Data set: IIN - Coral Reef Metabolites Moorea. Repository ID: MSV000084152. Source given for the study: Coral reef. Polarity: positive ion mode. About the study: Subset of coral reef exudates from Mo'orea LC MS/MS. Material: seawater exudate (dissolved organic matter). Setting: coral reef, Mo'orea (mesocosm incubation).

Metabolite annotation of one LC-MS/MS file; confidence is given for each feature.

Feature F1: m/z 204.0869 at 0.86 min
138.055: 1000 = C7H8NO2+ (loss of CH6O3)
126.055: 616 = C6H8NO2+ (loss of C2H6O3)
144.066: 441 = C6H10NO3+ (loss of C2H4O2)
84.045: 331 = C4H6NO+ (loss of C4H8O4)
96.044: 151 = C5H6NO+ (loss of C3H8O4)
98.060: 137 = C5H8NO+ (loss of C3H6O4)
168.066: 136 = C8H10NO3+ (loss of 2 H2O)
97.028: 115 = C5H5O2+ (loss of C3H9NO3)
186.076: 111 = C8H12NO4+ (loss of H2O)
204.086: 93 = C8H14NO5+ (precursor)
127.039: 53 = C6H7O3+ (loss of C2H7NO2)
109.028: 51 = C6H5O2+ (loss of C2H9NO3)
What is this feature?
Ion formula C8H14NO5+; adduct and structure open. Possibly formed in the source. Confidence 1.00.

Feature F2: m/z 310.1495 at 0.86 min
278.124: 1000 = C11H20NO7+ (loss of CH4O)
310.150: 754 = C12H24NO8+ (precursor)
116.071: 492 = C5H10NO2+ (loss of C7H14O6)
146.081: 482 = C6H12NO3+ (loss of C6H12O5)
292.139: 407 = C12H22NO7+ (loss of H2O)
84.045: 368 = C4H6NO+
260.113: 219 = C11H18NO6+ (loss of CH6O2)
130.087: 198 = C6H12NO2+ (loss of C6H12O6)
87.044: 176 = C4H7O2+
274.128: 154 = C12H20NO6+ (loss of 2 H2O)
165.055: 138 = C9H9O3+ (loss of C3H15NO5)
128.071: 136 = C6H10NO2+ (loss of C6H14O6)
242.102: 108 = C11H16NO5+ (loss of CH8O3)
85.028: 99 = C4H5O2+
139.039: 92 = C7H7O3+ (loss of C5H17NO5)
99.044: 90 = C5H7O2+
111.044: 87 = C6H7O2+ (loss of C6H17NO6)
102.055: 80 = C4H8NO2+
97.029: 78 = C5H5O2+
115.039: 77 = C5H7O3+ (loss of C7H17NO5)
98.060: 76 = C5H8NO+
127.039: 74 = C6H7O3+ (loss of C6H17NO5)
95.049: 72 = C6H7O+
113.060: 71 = C6H9O2+ (loss of C6H15NO6)
104.071: 67 = C4H10NO2+
243.086: 66 = C11H15O6+ (loss of CH9NO2)
183.065: 42 = C9H11O4+ (loss of C3H13NO4)
123.044: 42 = C7H7O2+ (loss of C5H17NO6)
Best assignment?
Ion formula C12H24NO8+; adduct and structure open. Likely class: Organooxygen compounds. Confidence 1.00.

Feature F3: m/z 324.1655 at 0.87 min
324.165: 1000 = C13H26NO8+ (precursor)
292.139: 938 = C12H22NO7+ (loss of CH4O)
130.086: 561 = C6H12NO2+ (loss of C7H14O6)
306.154: 322 = C13H24NO7+ (loss of H2O)
87.044: 197 = C4H7O2+
160.097: 195 = C7H14NO3+ (loss of C6H12O5)
274.129: 194 = C12H20NO6+ (loss of CH6O2)
146.081: 143 = C6H12NO3+ (loss of C7H14O5)
98.060: 123 = C5H8NO+
116.071: 105 = C5H10NO2+
139.039: 79 = C7H7O3+ (loss of C6H19NO5)
88.076: 77 = C4H10NO+
204.124: 76 = C9H18NO4+ (loss of C4H8O4)
111.044: 76 = C6H7O2+
84.044: 71 = C4H6NO+
85.028: 68 = C4H5O2+
83.049: 66 = C5H7O+
144.102: 64 = C7H14NO2+ (loss of C6H12O6)
288.144: 62 = C13H22NO6+ (loss of 2 H2O)
256.118: 60 = C12H18NO5+ (loss of CH8O3)
260.112: 59
118.086: 57 = C5H12NO2+
125.059: 55 = C7H9O2+ (loss of C6H17NO6)
112.076: 54 = C6H10NO+
94.065: 54 = C6H8N+
126.055: 54 = C6H8NO2+ (loss of C7H18O6)
113.059: 53 = C6H9O2+
195.066: 53 = C10H11O4+ (loss of C3H15NO4)
99.044: 52 = C5H7O2+
181.050: 52
121.028: 50 = C7H5O2+
110.060: 48 = C6H8NO+
127.039: 48 = C6H7O3+ (loss of C7H19NO5)
227.091: 46 = C11H15O5+ (loss of C2H11NO3)
172.096: 45 = C8H14NO3+ (loss of C5H12O5)
178.107: 43 = C7H16NO4+ (loss of C6H10O4)
What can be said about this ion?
Ion formula C13H26NO8+; adduct and structure open. Confidence 1.00.

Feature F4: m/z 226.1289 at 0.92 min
127.039: 1000 = C6H7O3+ (loss of C2H13NO3)
159.065: 708 = C7H11O4+ (loss of CH9NO2)
85.029: 707 = C4H5O2+ (loss of C4H15NO4)
99.044: 553 = C5H7O2+ (loss of C3H13NO4)
145.050: 373 = C6H9O4+ (loss of C2H11NO2)
87.044: 348 = C4H7O2+ (loss of C4H13NO4)
177.076: 277 = C7H13O5+ (loss of CH7NO)
97.029: 254 = C5H5O2+ (loss of C3H15NO4)
105.055: 207 = C4H9O3+ (loss of C4H11NO3)
141.055: 194 = C7H9O3+ (loss of CH11NO3)
129.055: 140 = C6H9O3+ (loss of C2H11NO3)
81.034: 93 = C5H5O+ (loss of C3H15NO5)
75.044: 90 = C3H7O2+ (loss of C5H13NO4)
109.029: 85 = C6H5O2+ (loss of C2H15NO4)
111.044: 78 = C6H7O2+ (loss of C2H13NO4)
113.060: 78 = C6H9O2+ (loss of C2H11NO4)
115.039: 47 = C5H7O3+ (loss of C3H13NO3)
Best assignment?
Ion C8H20NO6+, likely [M+NH4]+ of C8H16O6; structure open. Likely class: Organooxygen compounds. Confidence 1.00.

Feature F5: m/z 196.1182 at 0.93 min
87.044: 1000 = C4H7O2+ (loss of C3H11NO3)
75.044: 918 = C3H7O2+ (loss of C4H11NO3)
129.055: 255 = C6H9O3+ (loss of CH9NO2)
85.029: 250 = C4H5O2+ (loss of C3H13NO3)
147.065: 188 = C6H11O4+ (loss of CH7NO)
99.044: 170 = C5H7O2+ (loss of C2H11NO3)
101.060: 114 = C5H9O2+ (loss of C2H9NO3)
97.029: 88 = C5H5O2+ (loss of C2H13NO3)
115.039: 86 = C5H7O3+ (loss of C2H11NO2)
83.049: 58 = C5H7O+ (loss of C2H11NO4)
111.044: 58 = C6H7O2+ (loss of CH11NO3)
146.081: 54
Best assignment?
Ion formula C7H18NO5+; adduct and structure open. Confidence 1.00.

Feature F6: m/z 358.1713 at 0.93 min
85.029: 1000 = C4H5O2+
127.039: 878 = C6H7O3+
75.044: 764 = C3H7O2+
145.050: 660 = C6H9O4+
97.029: 595 = C5H5O2+
87.044: 574 = C4H7O2+
163.060: 527 = C6H11O5+ (loss of C7H17NO5)
129.055: 317 = C6H9O3+
99.044: 218 = C5H7O2+
133.050: 207 = C5H9O4+
115.039: 187 = C5H7O3+
147.065: 185 = C6H11O4+
91.039: 185 = C3H7O3+
201.076: 184
109.029: 184 = C6H5O2+
111.044: 170 = C6H7O2+
159.065: 154 = C7H11O4+ (loss of C6H17NO6)
83.049: 152 = C5H7O+
101.060: 148 = C5H9O2+
177.076: 138 = C7H13O5+ (loss of C6H15NO5)
255.086: 126 = C12H15O6+ (loss of CH13NO4)
273.096: 87
309.119: 82 = C12H21O9+ (loss of CH7NO)
81.034: 77 = C5H5O+
241.071: 52 = C11H13O6+ (loss of C2H15NO4)
223.061: 51
Which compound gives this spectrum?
Ion C13H28NO10+, likely [M+NH4]+ of C13H24O10; structure open. Confidence 1.00.

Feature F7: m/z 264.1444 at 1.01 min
232.118: 1000 = C10H18NO5+ (loss of CH4O)
111.044: 900 = C6H7O2+ (loss of C5H15NO4)
104.071: 896 = C4H10NO2+ (loss of C7H12O4)
129.055: 789 = C6H9O3+ (loss of C5H13NO3)
85.029: 596 = C4H5O2+ (loss of C7H17NO4)
214.108: 553 = C10H16NO4+ (loss of CH6O2)
126.055: 539 = C6H8NO2+ (loss of C5H14O4)
83.049: 480 = C5H7O+ (loss of C6H15NO5)
128.071: 450 = C6H10NO2+ (loss of C5H12O4)
196.098: 404 = C10H14NO3+ (loss of CH8O3)
86.060: 396 = C4H8NO+ (loss of C7H14O5)
97.029: 305 = C5H5O2+ (loss of C6H17NO4)
142.086: 270 = C7H12NO2+ (loss of C4H10O4)
146.081: 226 = C6H12NO3+ (loss of C5H10O3)
84.045: 225 = C4H6NO+ (loss of C7H16O5)
110.060: 224 = C6H8NO+ (loss of C5H14O5)
115.039: 188 = C5H7O3+ (loss of C6H15NO3)
114.055: 118 = C5H8NO2+ (loss of C6H14O4)
240.910: 116
182.082: 100 = C9H12NO3+ (loss of C2H10O3)
138.056: 94 = C7H8NO2+ (loss of C4H14O4)
141.055: 92 = C7H9O3+ (loss of C4H13NO3)
232.082: 87
165.055: 86 = C9H9O3+ (loss of C2H13NO3)
155.034: 86
84.960: 84
140.071: 83 = C7H10NO2+ (loss of C4H12O4)
113.060: 82 = C6H9O2+ (loss of C5H13NO4)
130.087: 81 = C6H12NO2+ (loss of C5H10O4)
172.097: 76 = C8H14NO3+ (loss of C3H8O3)
264.143: 74 = C11H22NO6+ (precursor)
222.900: 74
87.044: 71 = C4H7O2+ (loss of C7H15NO4)
127.075: 71 = C7H11O2+ (loss of C4H11NO4)
123.045: 70 = C7H7O2+ (loss of C4H15NO4)
96.044: 69 = C5H6NO+ (loss of C6H16O5)
Annotation?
Ion C11H22NO6+, likely [M+H]+ of C11H21NO6; structure open. Confidence 0.95.

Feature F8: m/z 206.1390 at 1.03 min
118.086: 1000 = C5H12NO2+ (loss of C4H8O2)
206.139: 632 = C9H20NO4+ (precursor)
156.066: 628
114.055: 557
99.044: 213 = C5H7O2+ (loss of C4H13NO2)
97.029: 159 = C5H5O2+ (loss of C4H15NO2)
126.055: 124 = C6H8NO2+ (loss of C3H12O2)
174.077: 114
98.060: 95 = C5H8NO+ (loss of C4H12O3)
174.113: 74 = C8H16NO3+ (loss of CH4O)
86.060: 61 = C4H8NO+ (loss of C5H12O3)
96.045: 59 = C5H6NO+ (loss of C4H14O3)
84.045: 59 = C4H6NO+ (loss of C5H14O3)
116.053: 49
What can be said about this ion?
Ion formula C9H20NO4+; adduct and structure open. Confidence 0.94.

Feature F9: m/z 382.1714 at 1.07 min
138.055: 1000 = C7H8NO2+
204.087: 690 = C8H14NO5+ (loss of C7H14O5)
186.076: 643 = C8H12NO4+ (loss of C7H16O6)
126.055: 568 = C6H8NO2+
144.066: 553 = C6H10NO3+
168.066: 370 = C8H10NO3+
98.060: 126 = C5H8NO+
84.045: 124 = C4H6NO+
96.045: 115 = C5H6NO+
97.029: 73 = C5H5O2+
170.082: 57 = C8H12NO3+
Annotation?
Ion C15H28NO10+, likely [M+H]+ of C15H27NO10; structure open. Likely class: Organooxygen compounds. Confidence 0.99.

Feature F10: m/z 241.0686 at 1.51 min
241.069: 1000 = C9H14NaO6+ (precursor)
181.048: 968 = C7H10NaO4+ (loss of C2H4O2)
159.066: 337 = C7H11O4+ (loss of C2H3NaO2)
107.086: 269
196.126: 239
181.086: 226
163.075: 216
109.065: 204 = C7H9O+ (loss of C2H5NaO5)
223.133: 128
153.055: 119 = C8H9O3+ (loss of CH5NaO3)
195.101: 117
121.102: 104
105.070: 103 = C8H9+ (loss of CH5NaO6)
163.112: 102
149.096: 100
93.070: 99 = C7H9+ (loss of C2H5NaO6)
99.044: 96 = C5H7O2+ (loss of C4H7NaO4)
81.070: 95 = C6H9+ (loss of C3H5NaO6)
137.060: 95 = C8H9O2+ (loss of CH5NaO4)
95.086: 91 = C7H11+ (loss of C2H3NaO6)
135.117: 90
111.044: 89 = C6H7O2+ (loss of C3H7NaO4)
139.076: 86 = C8H11O2+ (loss of CH3NaO4)
153.091: 83
223.096: 82
205.123: 80
89.060: 79 = C4H9O2+ (loss of C5H5NaO4)
119.086: 77
177.091: 76
149.059: 74 = C9H9O2+ (loss of H5NaO4)
145.101: 73
205.087: 71
223.114: 68
195.122: 68
200.201: 67
95.049: 65 = C6H7O+ (loss of C3H7NaO5)
Annotation?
Ion formula C9H14NaO6+; adduct and structure open. Confidence 0.93.
Candidates for C9H14O6 [M+Na]+, with the chance of each: 0.24 triacetin, CC(=O)OCC(COC(C)=O)OC(C)=O; 0.76 something else

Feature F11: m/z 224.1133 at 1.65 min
127.039: 1000 = C6H7O3+ (loss of C2H11NO3)
175.060: 351 = C7H11O5+ (loss of CH7NO)
157.050: 175 = C7H9O4+ (loss of CH9NO2)
103.039: 70 = C4H7O3+ (loss of C4H11NO3)
97.028: 68 = C5H5O2+ (loss of C3H13NO4)
139.039: 49 = C7H7O3+ (loss of CH11NO3)
155.975: 46
95.013: 41 = C5H3O2+ (loss of C3H15NO4)
Which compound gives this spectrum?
Ion C8H18NO6+, likely [M+NH4]+ of C8H14O6; structure open. Confidence 0.92.

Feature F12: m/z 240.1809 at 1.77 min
195.123: 1000 = C8H19O5+ (loss of C2H7N)
89.060: 522 = C4H9O2+ (loss of C6H17NO3)
133.086: 329
159.065: 233
141.055: 167
99.044: 164 = C5H7O2+ (loss of C5H19NO3)
127.039: 136
173.081: 123
113.060: 107 = C6H9O2+ (loss of C4H17NO3)
240.180: 106 = C10H26NO5+ (precursor)
87.044: 104 = C4H7O2+ (loss of C6H19NO3)
85.029: 89 = C4H5O2+ (loss of C6H21NO3)
97.028: 87 = C5H5O2+ (loss of C5H21NO3)
177.112: 79 = C8H17O4+ (loss of C2H9NO)
81.034: 79 = C5H5O+ (loss of C5H21NO4)
111.044: 72 = C6H7O2+ (loss of C4H19NO3)
107.070: 70 = C4H11O3+ (loss of C6H15NO2)
151.097: 67 = C6H15O4+ (loss of C4H11NO)
191.092: 59
Best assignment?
Ion C10H26NO5+, likely [M+NH4]+ of C10H22O5; structure open. Confidence 0.91.

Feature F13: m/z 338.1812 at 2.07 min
130.086: 1000 = C6H12NO2+
306.155: 846 = C13H24NO7+ (loss of CH4O)
338.180: 657 = C14H28NO8+ (precursor)
146.081: 424 = C6H12NO3+ (loss of C8H16O5)
87.044: 381 = C4H7O2+
98.060: 219 = C5H8NO+
160.097: 181 = C7H14NO3+ (loss of C7H14O5)
158.081: 160 = C7H12NO3+ (loss of C7H16O5)
288.144: 141 = C13H22NO6+ (loss of CH6O2)
84.045: 119 = C4H6NO+
128.070: 107 = C6H10NO2+
88.076: 103 = C4H10NO+
274.128: 98 = C12H20NO6+ (loss of C2H8O2)
85.029: 93 = C4H5O2+
204.124: 85 = C9H18NO4+ (loss of C5H10O4)
142.087: 81 = C7H12NO2+ (loss of C7H16O6)
131.071: 47 = C6H11O3+
114.091: 42 = C6H12NO+
99.044: 40 = C5H7O2+
Annotation?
Ion formula C14H28NO8+; adduct and structure open. Confidence 1.00.

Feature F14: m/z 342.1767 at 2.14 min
87.044: 1000 = C4H7O2+
111.044: 651 = C6H7O2+
85.029: 601 = C4H5O2+
127.039: 538 = C6H7O3+
97.029: 536 = C5H5O2+
131.070: 519 = C6H11O3+
99.044: 447 = C5H7O2+
143.034: 387 = C6H7O4+ (loss of C7H21NO5)
129.055: 349 = C6H9O3+
257.066: 345
101.060: 306 = C5H9O2+
115.039: 274 = C5H7O3+
225.076: 253 = C11H13O5+ (loss of C2H15NO4)
147.065: 252 = C6H11O4+ (loss of C7H17NO5)
83.049: 201 = C5H7O+
155.034: 188 = C7H7O4+ (loss of C6H21NO5)
75.044: 186 = C3H7O2+
179.035: 160 = C9H7O4+ (loss of C4H21NO5)
293.122: 155 = C12H21O8+ (loss of CH7NO)
113.060: 98 = C6H9O2+
143.070: 97 = C7H11O3+ (loss of C6H17NO6)
183.066: 92 = C9H11O4+ (loss of C4H17NO5)
169.050: 91 = C8H9O4+ (loss of C5H19NO5)
153.055: 88 = C8H9O3+ (loss of C5H19NO6)
95.049: 87 = C6H7O+
239.055: 81
113.023: 78 = C5H5O3+
211.061: 74
197.045: 71
133.050: 70 = C5H9O4+
125.060: 70 = C7H9O2+
165.055: 67 = C9H9O3+ (loss of C4H19NO6)
225.040: 67
257.100: 65
111.008: 65 = C5H3O3+
193.049: 63
Annotation?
Ion C13H28NO9+, likely [M+NH4]+ of C13H24O9; structure open. Confidence 0.92.

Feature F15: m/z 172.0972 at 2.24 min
172.097: 1000 = C8H14NO3+ (precursor)
112.076: 521 = C6H10NO+ (loss of C2H4O2)
96.045: 473 = C5H6NO+ (loss of C3H8O2)
113.060: 469 = C6H9O2+ (loss of C2H5NO)
154.086: 363 = C8H12NO2+ (loss of H2O)
148.977: 300
130.967: 168
95.049: 130 = C6H7O+ (loss of C2H7NO2)
130.086: 128 = C6H12NO2+ (loss of C2H2O)
110.060: 103 = C6H8NO+ (loss of C2H6O2)
98.060: 92 = C5H8NO+ (loss of C3H6O2)
85.065: 86 = C5H9O+ (loss of C3H5NO2)
126.092: 84 = C7H12NO+ (loss of CH2O2)
109.065: 71 = C7H9O+ (loss of CH5NO2)
125.961: 67
83.049: 65 = C5H7O+ (loss of C3H7NO2)
107.951: 64
84.081: 55 = C5H10N+ (loss of C3H4O3)
127.075: 52 = C7H11O2+ (loss of CH3NO)
140.107: 48
84.960: 46
84.045: 42 = C4H6NO+ (loss of C4H8O2)
89.071: 42
89.940: 38
136.076: 37 = C8H10NO+ (loss of 2 H2O)
109.101: 33
112.039: 32 = C5H6NO2+ (loss of C3H8O)
131.070: 32 = C6H11O3+ (loss of C2H3N)
130.050: 30 = C5H8NO3+ (loss of C3H6)
116.071: 30 = C5H10NO2+ (loss of C3H4O)
82.065: 30 = C5H8N+ (loss of C3H6O3)
81.070: 29 = C6H9+ (loss of C2H5NO3)
108.081: 24 = C7H10N+ (loss of CH2O2 + H2O)
90.074: 23
Annotation?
Ion formula C8H14NO3+; adduct and structure open. Confidence 0.99.

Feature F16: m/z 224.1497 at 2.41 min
99.044: 1000 = C5H7O2+ (loss of C4H15NO3)
85.029: 739 = C4H5O2+ (loss of C5H17NO3)
143.070: 323 = C7H11O3+ (loss of C2H11NO2)
75.044: 286 = C3H7O2+ (loss of C6H15NO3)
111.044: 282 = C6H7O2+ (loss of C3H15NO3)
175.096: 114 = C8H15O4+ (loss of CH7NO)
157.086: 103 = C8H13O3+ (loss of CH9NO2)
87.044: 100 = C4H7O2+ (loss of C5H15NO3)
83.050: 99 = C5H7O+ (loss of C4H15NO4)
200.973: 67
157.050: 67
125.060: 66 = C7H9O2+ (loss of C2H13NO3)
131.071: 66 = C6H11O3+ (loss of C3H11NO2)
115.076: 63 = C6H11O2+ (loss of C3H11NO3)
155.975: 60
159.969: 52
177.957: 51
97.065: 44 = C6H9O+ (loss of C3H13NO4)
103.076: 42 = C5H11O2+ (loss of C4H11NO3)
Annotation?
Ion C9H22NO5+, likely [M+NH4]+ of C9H18O5; structure open. Confidence 0.99.

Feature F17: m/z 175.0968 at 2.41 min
99.044: 1000 = C5H7O2+ (loss of C3H8O2)
75.044: 855 = C3H7O2+ (loss of C5H8O2)
111.044: 749 = C6H7O2+ (loss of C2H8O2)
85.029: 712 = C4H5O2+ (loss of C4H10O2)
88.022: 528
83.049: 492 = C5H7O+ (loss of C3H8O3)
130.032: 482
87.044: 417 = C4H7O2+ (loss of C4H8O2)
97.065: 183 = C6H9O+ (loss of C2H6O3)
101.060: 160 = C5H9O2+ (loss of C3H6O2)
115.075: 141 = C6H11O2+ (loss of C2H4O2)
125.060: 113 = C7H9O2+ (loss of CH6O2)
89.060: 107 = C4H9O2+ (loss of C4H6O2)
143.070: 105 = C7H11O3+ (loss of CH4O)
151.938: 87
143.053: 63
85.065: 56 = C5H9O+ (loss of C3H6O3)
86.006: 56
97.029: 56 = C5H5O2+ (loss of C3H10O2)
115.039: 47 = C5H7O3+ (loss of C3H8O)
91.054: 42 = C7H7+ (loss of CH8O4)
Annotation?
Ion formula C8H15O4+; adduct and structure open. Confidence 1.00.

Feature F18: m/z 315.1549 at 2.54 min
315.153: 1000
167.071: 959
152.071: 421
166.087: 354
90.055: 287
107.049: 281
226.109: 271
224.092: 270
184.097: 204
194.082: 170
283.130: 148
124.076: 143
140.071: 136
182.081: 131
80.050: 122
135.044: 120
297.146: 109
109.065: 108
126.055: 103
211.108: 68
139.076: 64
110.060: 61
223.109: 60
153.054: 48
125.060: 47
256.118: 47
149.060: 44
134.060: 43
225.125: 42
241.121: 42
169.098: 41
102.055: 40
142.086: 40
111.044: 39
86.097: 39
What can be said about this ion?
Unknown.
